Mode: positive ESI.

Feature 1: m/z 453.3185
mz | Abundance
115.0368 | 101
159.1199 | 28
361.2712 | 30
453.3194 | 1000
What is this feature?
Composition C24H46NaO6+; not identified further. Elutes at 431 s.
Annotated peaks: 115.0368 = C3H8NaO3+; 361.2712 = C21H38NaO3+; 453.3194 = C24H46NaO6+ precursor
Possible structures for C24H46O6 [M+Na]+ (probability): 0.11 Sorbitan stearate, CCCCCCCCCCCCCCCCCC(=O)OCC(O)C1OCC(O)C1O; 0.04 CCC(OC)C(C)CCC(O)C(C)C=CC=C(C)CC(OC)C(CC(O)OC)OC; 0.85 not listed

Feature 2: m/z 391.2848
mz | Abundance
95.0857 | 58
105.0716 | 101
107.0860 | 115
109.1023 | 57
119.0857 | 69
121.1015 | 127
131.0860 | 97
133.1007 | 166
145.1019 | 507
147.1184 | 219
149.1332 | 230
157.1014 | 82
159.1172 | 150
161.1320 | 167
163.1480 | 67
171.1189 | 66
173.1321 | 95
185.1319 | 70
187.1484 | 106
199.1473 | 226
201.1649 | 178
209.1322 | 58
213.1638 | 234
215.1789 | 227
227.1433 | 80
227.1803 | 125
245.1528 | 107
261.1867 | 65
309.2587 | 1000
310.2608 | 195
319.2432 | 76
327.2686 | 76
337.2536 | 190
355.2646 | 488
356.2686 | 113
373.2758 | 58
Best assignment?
12-Ketolithocholic acid, C24H38O4, [M+H]+, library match (level 2). SMILES CC(CCC(=O)O)C1CCC2C3CCC4CC(O)CCC4(C)C3CC(=O)C12C. Compound class: Lipids and lipid-like molecules > Steroids and steroid derivatives. Elutes at 366 s.
Annotated peaks: 95.0857 = C7H11+; 107.0860 = C8H11+; 109.1023 = C8H13+; 119.0857 = C9H11+; 121.1015 = C9H13+; 131.0860 = C10H11+; 133.1007 = C10H13+; 145.1019 = C11H13+; 149.1332 = C11H17+; 157.1014 = C12H13+; 159.1172 = C12H15+; 161.1320 = C12H17+; 163.1480 = C12H19+; 173.1321 = C13H17+; 187.1484 = C14H19+; 201.1649 = C15H21+; 209.1322 = C16H17+; 213.1638 = C16H21+; 227.1803 = C17H23+; 309.2587 = C23H33+; 319.2432 = C24H31+; 327.2686 = C23H35O+; 337.2536 = C24H33O+; 355.2646 = C24H35O2+; 373.2758 = C24H37O3+

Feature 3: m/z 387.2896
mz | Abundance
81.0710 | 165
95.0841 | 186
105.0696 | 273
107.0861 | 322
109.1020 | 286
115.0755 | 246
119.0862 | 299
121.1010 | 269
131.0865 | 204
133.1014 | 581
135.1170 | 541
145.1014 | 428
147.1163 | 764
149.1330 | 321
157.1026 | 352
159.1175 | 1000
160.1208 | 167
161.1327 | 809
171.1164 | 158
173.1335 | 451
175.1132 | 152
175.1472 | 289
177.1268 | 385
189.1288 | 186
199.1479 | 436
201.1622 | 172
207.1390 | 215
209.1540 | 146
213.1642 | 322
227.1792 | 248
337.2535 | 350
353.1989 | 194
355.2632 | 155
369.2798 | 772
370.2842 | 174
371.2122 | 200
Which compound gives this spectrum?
Composition C25H39O3+; not identified further. Likely class: Steroids and steroid derivatives. Elutes at 357 s.
Annotated peaks: 81.0710 = C6H9+; 105.0696 = C8H9+; 107.0861 = C8H11+; 109.1020 = C8H13+; 115.0755 = C6H11O2+; 119.0862 = C9H11+; 121.1010 = C9H13+; 131.0865 = C10H11+; 133.1014 = C10H13+; 135.1170 = C10H15+; 145.1014 = C11H13+; 147.1163 = C11H15+; 149.1330 = C11H17+; 159.1175 = C12H15+; 161.1327 = C12H17+; 171.1164 = C13H15+; 173.1335 = C13H17+; 175.1132 = C12H15O+; 189.1288 = C13H17O+; 199.1479 = C15H19+; 207.1390 = C13H19O2+; 209.1540 = C13H21O2+; 213.1642 = C16H21+; 227.1792 = C17H23+; 337.2535 = C24H33O+; 355.2632 = C24H35O2+; 369.2798 = C25H37O2+

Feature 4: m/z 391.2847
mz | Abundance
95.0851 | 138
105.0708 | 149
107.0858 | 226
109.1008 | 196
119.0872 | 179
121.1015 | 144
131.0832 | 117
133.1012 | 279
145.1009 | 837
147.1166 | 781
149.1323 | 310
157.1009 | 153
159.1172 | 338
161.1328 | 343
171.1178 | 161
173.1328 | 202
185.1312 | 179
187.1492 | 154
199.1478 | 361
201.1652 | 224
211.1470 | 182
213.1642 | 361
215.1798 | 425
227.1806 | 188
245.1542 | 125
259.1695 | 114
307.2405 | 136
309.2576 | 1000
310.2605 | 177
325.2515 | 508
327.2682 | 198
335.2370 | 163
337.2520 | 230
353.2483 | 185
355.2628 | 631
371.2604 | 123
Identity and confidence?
[M+H]+, C24H38O4, CC(CCC(=O)O)C1CCC2C3CCC4CC(O)CCC4(C)C3CC(=O)C12C, 12-Ketolithocholic acid [level 2]. Elutes at 369 s.
Annotated peaks: 95.0851 = C7H11+; 105.0708 = C8H9+; 107.0858 = C8H11+; 109.1008 = C8H13+; 121.1015 = C9H13+; 133.1012 = C10H13+; 145.1009 = C11H13+; 147.1166 = C11H15+; 149.1323 = C11H17+; 157.1009 = C12H13+; 159.1172 = C12H15+; 161.1328 = C12H17+; 171.1178 = C13H15+; 173.1328 = C13H17+; 187.1492 = C14H19+; 199.1478 = C15H19+; 201.1652 = C15H21+; 213.1642 = C16H21+; 215.1798 = C16H23+; 227.1806 = C17H23+; 245.1542 = C16H21O2+; 259.1695 = C17H23O2+; 309.2576 = C23H33+; 327.2682 = C23H35O+; 337.2520 = C24H33O+; 355.2628 = C24H35O2+

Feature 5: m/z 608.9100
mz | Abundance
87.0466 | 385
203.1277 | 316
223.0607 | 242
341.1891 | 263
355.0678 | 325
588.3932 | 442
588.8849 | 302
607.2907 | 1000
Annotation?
Not annotated. Elutes at 555 s.

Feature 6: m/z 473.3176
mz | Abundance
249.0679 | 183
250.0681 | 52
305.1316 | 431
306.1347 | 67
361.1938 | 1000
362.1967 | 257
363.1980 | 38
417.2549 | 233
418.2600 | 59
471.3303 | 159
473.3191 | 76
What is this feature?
C29H46O3P+; most likely C29H45O3P as [M+H]+. No structure assigned. Likely class: Benzene and substituted derivatives. Elutes at 567 s.
Annotated peaks: 249.0679 = C13H14O3P+; 305.1316 = C17H22O3P+; 361.1938 = C21H30O3P+; 417.2549 = C25H38O3P+; 473.3191 = C29H46O3P+ precursor
Possible structures for C29H45O3P [M+H]+ (probability): 0.25 CC(C)(C)c1ccc(OP(C)(=O)Oc2ccc(C(C)(C)C)cc2C(C)(C)C)c(C(C)(C)C)c1; 0.14 bis(2,4-ditert-butylphenyl) methyl phosphite, COP(Oc1ccc(C(C)(C)C)cc1C(C)(C)C)Oc1ccc(C(C)(C)C)cc1C(C)(C)C; 0.11 Cc1cc(C(C)(C)C)c(OP(O)Oc2ccc(C(C)(C)C)cc2C(C)(C)C)c(C(C)(C)C)c1; 0.50 not listed

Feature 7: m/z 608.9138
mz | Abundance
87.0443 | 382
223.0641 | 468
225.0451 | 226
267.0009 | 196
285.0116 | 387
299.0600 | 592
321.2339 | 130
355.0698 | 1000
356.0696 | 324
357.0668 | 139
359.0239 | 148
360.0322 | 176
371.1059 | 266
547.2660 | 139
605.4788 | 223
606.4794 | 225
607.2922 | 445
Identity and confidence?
Not annotated. Elutes at 558 s.

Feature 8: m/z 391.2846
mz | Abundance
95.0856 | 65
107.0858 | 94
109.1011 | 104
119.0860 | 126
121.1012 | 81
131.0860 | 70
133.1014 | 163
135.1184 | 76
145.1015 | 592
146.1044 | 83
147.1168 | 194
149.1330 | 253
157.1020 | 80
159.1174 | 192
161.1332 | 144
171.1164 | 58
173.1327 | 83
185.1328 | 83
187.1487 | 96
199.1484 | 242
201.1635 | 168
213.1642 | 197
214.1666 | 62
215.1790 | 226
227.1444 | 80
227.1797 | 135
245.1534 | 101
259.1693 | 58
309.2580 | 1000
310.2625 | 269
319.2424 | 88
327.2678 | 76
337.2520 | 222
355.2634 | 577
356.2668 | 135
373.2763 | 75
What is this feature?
12-Ketolithocholic acid, C24H38O4, [M+H]+, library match (level 2). SMILES CC(CCC(=O)O)C1CCC2C3CCC4CC(O)CCC4(C)C3CC(=O)C12C. Elutes at 364 s.
Annotated peaks: 95.0856 = C7H11+; 107.0858 = C8H11+; 109.1011 = C8H13+; 119.0860 = C9H11+; 121.1012 = C9H13+; 131.0860 = C10H11+; 133.1014 = C10H13+; 145.1015 = C11H13+; 147.1168 = C11H15+; 149.1330 = C11H17+; 157.1020 = C12H13+; 159.1174 = C12H15+; 161.1332 = C12H17+; 171.1164 = C13H15+; 173.1327 = C13H17+; 185.1328 = C14H17+; 187.1487 = C14H19+; 199.1484 = C15H19+; 201.1635 = C15H21+; 213.1642 = C16H21+; 215.1790 = C16H23+; 227.1797 = C17H23+; 245.1534 = C16H21O2+; 259.1693 = C17H23O2+; 309.2580 = C23H33+; 319.2424 = C24H31+; 327.2678 = C23H35O+; 337.2520 = C24H33O+; 355.2634 = C24H35O2+; 373.2763 = C24H37O3+

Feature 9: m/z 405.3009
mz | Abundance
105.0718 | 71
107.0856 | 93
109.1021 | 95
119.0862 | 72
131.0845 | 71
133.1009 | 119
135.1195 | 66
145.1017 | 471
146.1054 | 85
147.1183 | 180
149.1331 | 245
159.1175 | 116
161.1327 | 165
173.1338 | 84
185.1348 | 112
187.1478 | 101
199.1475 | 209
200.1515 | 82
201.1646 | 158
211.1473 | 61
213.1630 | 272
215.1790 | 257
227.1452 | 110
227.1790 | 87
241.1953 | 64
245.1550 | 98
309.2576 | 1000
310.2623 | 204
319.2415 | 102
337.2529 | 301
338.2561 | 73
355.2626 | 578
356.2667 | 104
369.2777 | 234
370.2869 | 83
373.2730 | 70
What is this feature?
Neutral formula C25H40O4 ([M+H]+); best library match methyl (3alpha)-3-hydroxy-12-oxocholan-24-oate, SMILES COC(=O)CCC(C)C1CCC2C3CCC4CC(O)CCC4(C)C3CC(=O)C12C. Elutes at 420 s.
Annotated peaks: 107.0856 = C8H11+; 109.1021 = C8H13+; 119.0862 = C9H11+; 133.1009 = C10H13+; 145.1017 = C11H13+; 149.1331 = C11H17+; 159.1175 = C12H15+; 161.1327 = C12H17+; 173.1338 = C13H17+; 187.1478 = C14H19+; 201.1646 = C15H21+; 215.1790 = C16H23+; 227.1790 = C17H23+; 241.1953 = C18H25+; 245.1550 = C16H21O2+; 309.2576 = C23H33+; 319.2415 = C24H31+; 337.2529 = C24H33O+; 355.2626 = C24H35O2+; 373.2730 = C24H37O3+

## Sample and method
Sample origin: Mus musculus
Instrument: maXis
Study design: Mouse samples analysed by C18 reversed-phase LC-MS/MS in 96-well plate format as part of a SEED project.
Preparation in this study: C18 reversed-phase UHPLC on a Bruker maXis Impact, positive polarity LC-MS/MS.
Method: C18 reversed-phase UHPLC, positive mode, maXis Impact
Study: SEED - select analysis files
Tags: SEED
Repository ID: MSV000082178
